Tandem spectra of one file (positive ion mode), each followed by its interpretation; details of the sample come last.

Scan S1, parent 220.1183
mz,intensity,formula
72.045,9,C3H6NO+
85.065,6,C5H9O+
90.055,100,C3H8NO2+
98.024,8,C4H4NO2+
103.075,7,C5H11O2+
116.034,14,C4H6NO3+
124.076,9,C7H10NO+ (C2H8O4 lost)
134.956,23,
142.086,6,C7H12NO2+ (C2H6O3 lost)
150.951,25,
178.946,22,
184.097,24,C9H14NO3+ (2 H2O lost)
196.957,5,
202.108,36,C9H16NO4+ (H2O lost)
220.118,42,C9H18NO5+ precursor
[M+H]+ of C9H17NO5. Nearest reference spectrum pantothenic acid, CC(C)(CO)C(O)C(=O)NCCC(=O)O; the fit is partial, so an isomer is as likely. Eluted at 75 s.

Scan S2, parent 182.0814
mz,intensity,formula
61.011,11,
88.022,31,
91.054,6,C7H7+ (C2H5NO3 lost)
119.049,21,C8H7O+ (CH5NO2 lost)
123.044,33,C7H7O2+ (C2H5NO lost)
134.027,11,
136.076,100,C8H10NO+ (CH2O2 lost)
147.044,20,C9H7O2+ (H2O + NH3 lost)
165.055,46,C9H9O3+ (NH3 lost)
182.081,5,C9H12NO3+ precursor
[M+H]+ of Tyrosine (C9H11NO3); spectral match. NC(Cc1ccc(O)cc1)C(=O)O. (Organic acids and derivatives > Carboxylic acids and derivatives). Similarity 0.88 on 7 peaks. Eluted at 55 s.

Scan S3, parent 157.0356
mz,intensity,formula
56.965,11,
79.022,100,C2H7OS+ (C2H6OS lost)
97.991,4,
115.964,12,
Ion formula C4H13O2S2+; adduct and structure open. Confidence 0.99. Eluted at 382 s.

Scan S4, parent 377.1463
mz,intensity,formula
57.034,6,C3H5O+
69.034,10,C4H5O+
99.044,8,C5H7O2+
172.087,6,C10H10N3+
216.077,4,C11H10N3O2+
243.088,89,C12H11N4O2+
359.136,5,C17H19N4O5+ (H2O lost)
377.146,100,C17H21N4O6+ precursor
Neutral formula C17H20N4O6 ([M+H]+); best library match Riboflavin, SMILES Cc1cc2nc3c(O)nc(=O)nc-3n(CC(O)C(O)C(O)CO)c2cc1C. No standard was run, so an isomer is possible. Belongs to Pteridines and derivatives. Eluted at 265 s.

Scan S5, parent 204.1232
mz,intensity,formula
60.081,17,C3H10N+
85.029,100,C4H5O2+
145.050,14,C6H9O4+ (C3H9N lost)
204.123,40,C9H18NO4+ precursor
Ion formula C9H18NO4+; adduct and structure open. Class: Carboxylic acids and derivatives. Confidence 1.00. Eluted at 41 s.

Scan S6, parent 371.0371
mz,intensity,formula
119.010,71,C5H4NaO2+
120.966,100,
136.061,8,
159.028,79,C5H4N4NaO+
232.955,7,
234.998,38,C5H9NaO7P+
293.025,19,
371.037,19,C10H13N4NaO8P+ precursor
[M+Na]+, C10H13N4O8P, O=P(O)(O)OCC1OC(n2cnc3c(O)ncnc32)C(O)C1O, Inosine-5'-monophosphate [level 2] Isomers are not excluded. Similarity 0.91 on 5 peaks. Eluted at 57 s.

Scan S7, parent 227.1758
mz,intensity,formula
100.112,100,C6H14N+
209.165,31,C12H21N2O+ (H2O lost)
227.176,43,C12H23N2O2+ precursor
Ion formula C12H23N2O2+; adduct and structure open. Confidence 1.00. Eluted at 142 s.

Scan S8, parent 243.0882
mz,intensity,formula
58.066,1,
79.083,1,
128.071,1,
160.047,1,
172.087,12,C10H10N3+ (C2HNO2 lost)
198.066,2,C11H8N3O+ (CH3NO lost)
200.082,3,C11H10N3O+ (HNCO lost)
216.077,11,C11H10N3O2+ (HCN lost)
218.091,1,
243.088,100,C12H11N4O2+ precursor
C12H10N4O2, seen as [M+H]+; assigned to lumichrome, Cc1cc2nc3[nH]c(=O)[nH]c(=O)c3nc2cc1C. Confidence 0.94. Eluted at 350 s.
Chance of each structure for C12H10N4O2 [M+H]+: lumichrome, Cc1cc2nc3[nH]c(=O)[nH]c(=O)c3nc2cc1C (0.94); something else (0.06)

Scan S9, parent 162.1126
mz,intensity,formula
56.050,2,C3H6N+
60.081,17,C3H10N+
84.045,22,C4H6NO+ (C3H10O2 lost)
85.029,5,C4H5O2+ (C3H11NO lost)
102.091,6,C5H12NO+ (C2H4O2 lost)
103.039,23,C4H7O3+ (C3H9N lost)
116.071,18,C5H10NO2+ (C2H6O lost)
130.050,9,
145.050,3,
162.113,100,C7H16NO3+ precursor
Ion formula C7H16NO3+; adduct and structure open. Class: Organonitrogen compounds. Confidence 1.00. Eluted at 44 s.

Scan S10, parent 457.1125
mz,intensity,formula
57.034,12,C3H5O+
69.034,20,C4H5O+
71.049,16,C4H7O+
81.034,32,C5H5O+
98.984,25,H4O4P+
99.044,30,C5H7O2+
117.055,25,C5H9O3+
172.086,15,C10H10N3+
216.077,15,C11H10N3O2+
229.913,7,
243.088,84,
341.125,21,
359.135,70,C17H19N4O5+ (H3PO4 lost)
377.148,12,
396.100,12,
414.107,12,C16H21N3O8P+ (HNCO lost)
439.103,100,C17H20N4O8P+ (H2O lost)
457.112,33,C17H22N4O9P+ precursor
Level 2: flavin mononucleotide | C17H21N4O9P | [M+H]+ | c1(C)cc2nc3c(=O)[nH]c(=O)nc-3n(CC(O)C(O)C(O)COP(=O)(O)O)c2cc1C. Compound class: Flavin nucleotides. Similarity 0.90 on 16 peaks. Eluted at 276 s.

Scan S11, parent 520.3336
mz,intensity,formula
87.044,9,C4H7O2+
89.060,100,C4H9O2+
133.086,56,C6H13O3+
177.112,13,C8H17O4+
503.306,5,C22H47O12+ (NH3 lost)
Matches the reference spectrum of undecaethylene glycol. Formula C22H46O12, ion [M+NH4]+, structure OCCOCCOCCOCCOCCOCCOCCOCCOCCOCCOCCO. Compound class: Organooxygen compounds. Eluted at 296 s.

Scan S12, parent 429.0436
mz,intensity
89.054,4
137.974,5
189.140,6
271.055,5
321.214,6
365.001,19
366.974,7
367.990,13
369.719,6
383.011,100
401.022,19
Unknown. Eluted at 448 s.

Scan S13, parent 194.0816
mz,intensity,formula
76.040,72,C2H6NO2+
91.054,100,C7H7+ benzyl/tropylium
135.044,6,C8H7O2+ (C2H5NO lost)
C10H11NO3, seen as [M+H]+; assigned to Phenylacetylglycine, O=C(O)CNC(=O)Cc1ccccc1. Class: Carboxylic acids and derivatives. Confidence 0.93. Eluted at 226 s.
Chance of each structure for C10H11NO3 [M+H]+: Phenylacetylglycine, O=C(O)CNC(=O)Cc1ccccc1 (0.93); something else (0.07)

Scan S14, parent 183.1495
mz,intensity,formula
57.070,11,C4H9+
72.081,100,C4H10N+
100.076,11,C5H10NO+ (C5H9N lost)
113.964,5,
156.139,9,C9H18NO+ (HCN lost)
Ion formula C10H19N2O+; adduct and structure open. Confidence 1.00. Eluted at 355 s.

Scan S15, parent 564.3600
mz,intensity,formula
87.044,12,C4H7O2+
89.060,100,C4H9O2+
133.086,56,C6H13O3+
177.112,13,C8H17O4+
Tentative: dodecaethylene glycol (C24H50O13, [M+NH4]+), OCCOCCOCCOCCOCCOCCOCCOCCOCCOCCOCCOCCO, or a close isomer. Eluted at 308 s.

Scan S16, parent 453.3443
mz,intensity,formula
83.086,4,C6H11+
100.112,43,C6H14N+
111.044,5,C6H7O2+
117.139,2,C6H17N2+
127.087,3,C6H11N2O+
128.071,5,C6H10NO2+
136.062,3,
139.087,4,C7H11N2O+
182.154,12,C11H20NO+
209.165,41,C12H21N2O+
210.149,36,C12H20NO2+
226.192,13,C12H24N3O+
227.175,3,C12H23N2O2+
326.281,7,C18H36N3O2+
336.229,10,C18H30N3O3+
417.325,2,
435.333,33,C24H43N4O3+ (H2O lost)
453.344,100,C24H45N4O4+ precursor
Ion formula C24H45N4O4+; adduct and structure open. Class: Lactams. Confidence 1.00. Eluted at 327 s.

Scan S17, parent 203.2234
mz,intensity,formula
58.066,5,C3H8N+
84.081,7,C5H10N+
112.112,80,
129.139,100,C7H17N2+ (C3H10N2 lost)
203.223,17,C10H27N4+ precursor
Spermine, C10H26N4, [M+H]+, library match (level 2). SMILES NCCCNCCCCNCCCN. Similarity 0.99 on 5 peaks. Eluted at 69 s.

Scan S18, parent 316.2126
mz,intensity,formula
60.081,8,C3H10N+
85.029,20,C4H5O2+
99.080,5,C6H11O+
109.101,100,C8H13+
137.096,9,C9H13O+
155.107,14,C9H15O2+
257.139,5,C13H21O5+ (C3H9N lost)
316.212,66,C16H30NO5+ precursor
Ion formula C16H30NO5+; adduct and structure open. Class: Fatty Acyls. Confidence 1.00. Eluted at 219 s.

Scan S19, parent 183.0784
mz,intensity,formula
98.984,100,H4O4P+ (C6H12 lost)
113.964,21,
127.016,44,C2H8O4P+ (C4H8 lost)
141.959,7,
155.047,14,C4H12O4P+ (C2H4 lost)
C6H15O4P, seen as [M+H]+; assigned to Triethyl phosphate, CCOP(=O)(OCC)OCC. Class: Organic phosphoric acids and derivatives. Confidence 0.97. Eluted at 332 s.
Chance of each structure for C6H15O4P [M+H]+: Triethyl phosphate, CCOP(=O)(OCC)OCC (0.97); something else (0.03)

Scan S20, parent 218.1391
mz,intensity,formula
55.055,20,C4H7+
56.965,6,
67.055,5,C5H7+
76.040,100,C2H6NO2+
81.070,5,C6H9+
83.086,8,C6H11+
97.101,49,C7H13+
107.086,6,C8H11+
125.096,41,C8H13O+ (C2H7NO3 lost)
131.002,52,
149.012,62,
167.023,5,
176.973,5,
177.007,61,
195.017,4,
200.128,19,C10H18NO3+ (H2O lost)
Ion formula C10H20NO4+; adduct and structure open. Class: Carboxylic acids and derivatives. Confidence 1.00. Eluted at 314 s.

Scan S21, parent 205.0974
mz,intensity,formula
118.065,6,C8H8N+ (C3H5NO2 lost)
144.081,10,C10H10N+ (CH3NO2 lost)
146.060,68,C9H8NO+ (C2H5NO lost)
159.092,8,C10H11N2+ (CH2O2 lost)
188.071,100,C11H10NO2+ (NH3 lost)
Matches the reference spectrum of Tryptophan. Formula C11H12N2O2, ion [M+H]+, structure NC(Cc1c[nH]c2ccccc12)C(=O)O. Ambiguous: O=C(O)CNCc1c[nH]c2ccccc12 fits too. Eluted at 94 s.

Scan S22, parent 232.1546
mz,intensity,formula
60.081,12,C3H10N+
85.029,100,C4H5O2+
173.081,16,C8H13O4+ (C3H9N lost)
232.155,44,C11H22NO4+ precursor
CAR 4:0, C11H22NO4, [M]+ (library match). Branching and the place of the chain on the backbone are not determined. Eluted at 63 s.

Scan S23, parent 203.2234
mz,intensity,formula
58.066,4,C3H8N+
84.081,6,C5H10N+
112.112,69,
129.139,100,C7H17N2+ (C3H10N2 lost)
203.223,16,C10H27N4+ precursor
[M+H]+, C10H26N4, NCCCNCCCCNCCCN, Spermine [level 2]. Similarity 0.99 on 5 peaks. Eluted at 125 s.

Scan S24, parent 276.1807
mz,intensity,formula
60.081,13,C3H10N+
69.070,7,C5H9+
85.029,100,C4H5O2+
103.039,9,C4H7O3+
115.075,8,C6H11O2+
145.050,11,C6H9O4+
197.944,4,
202.039,4,
217.107,10,C10H17O5+ (C3H9N lost)
276.181,90,C13H26NO5+ precursor
Fragments are those of a acylcarnitine. Mass fits CAR 6:0;O, C13H25NO5, as [M+H]+. Only the carbons, unsaturation and extra oxygens of the chain are known. Eluted at 79 s.

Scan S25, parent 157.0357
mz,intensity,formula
56.965,11,
79.022,100,C2H7OS+ (C2H6OS lost)
115.964,18,
Ion formula C4H13O2S2+; adduct and structure open. Confidence 0.99. Eluted at 429 s.

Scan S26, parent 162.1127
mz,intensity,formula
56.050,2,C3H6N+
60.081,16,C3H10N+
79.022,2,
84.045,34,C4H6NO+ (C3H10O2 lost)
84.960,5,
85.029,5,C4H5O2+ (C3H11NO lost)
86.004,2,
102.091,5,C5H12NO+ (C2H4O2 lost)
103.039,21,C4H7O3+ (C3H9N lost)
116.071,26,C5H10NO2+ (C2H6O lost)
130.050,14,
145.050,4,
162.113,100,C7H16NO3+ precursor
Ion formula C7H16NO3+; adduct and structure open. Class: Organonitrogen compounds. Confidence 1.00. Eluted at 75 s.

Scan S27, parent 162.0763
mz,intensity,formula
56.050,10,C3H6N+
60.081,10,
84.045,100,C4H6NO+ (C2H6O3 lost)
103.039,13,C4H7O3+ (C2H5NO lost)
116.071,72,C5H10NO2+ (CH2O2 lost)
130.050,38,C5H8NO3+ (CH4O lost)
145.050,12,C6H9O4+ (NH3 lost)
162.076,10,C6H12NO4+ precursor
[M+H]+, C6H11NO4, COC(=O)CCC(N)C(=O)O, Glutamic acid gamma methyl ester [level 2]. Eluted at 41 s.

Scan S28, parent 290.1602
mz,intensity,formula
60.081,17,C3H10N+
83.049,3,C5H7O+
85.029,66,C4H5O2+
101.060,11,C5H9O2+
111.044,41,C6H7O2+
129.055,22,C6H9O3+
144.102,4,C7H14NO2+
147.065,7,
213.076,23,C10H13O5+ (C3H11NO lost)
231.087,16,C10H15O6+ (C3H9N lost)
290.160,100,C13H24NO6+ precursor
C13H23NO6, seen as [M+H]+: CAR 6:1;O2. Belongs to acylcarnitine. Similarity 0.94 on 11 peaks. Eluted at 64 s.

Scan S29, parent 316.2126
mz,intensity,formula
60.081,6,C3H10N+
81.070,40,C6H9+
99.081,100,C6H11O+
173.117,4,C9H17O3+
257.139,9,C13H21O5+ (C3H9N lost)
316.212,88,C16H30NO5+ precursor
Ion formula C16H30NO5+; adduct and structure open. Confidence 0.99. Eluted at 241 s.

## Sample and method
Organism or sample type: Mus musculus
Mass spectrometer: Q Exactive
Preparation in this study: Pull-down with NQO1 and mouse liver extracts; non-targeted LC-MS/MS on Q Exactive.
Material: liver extract
Project: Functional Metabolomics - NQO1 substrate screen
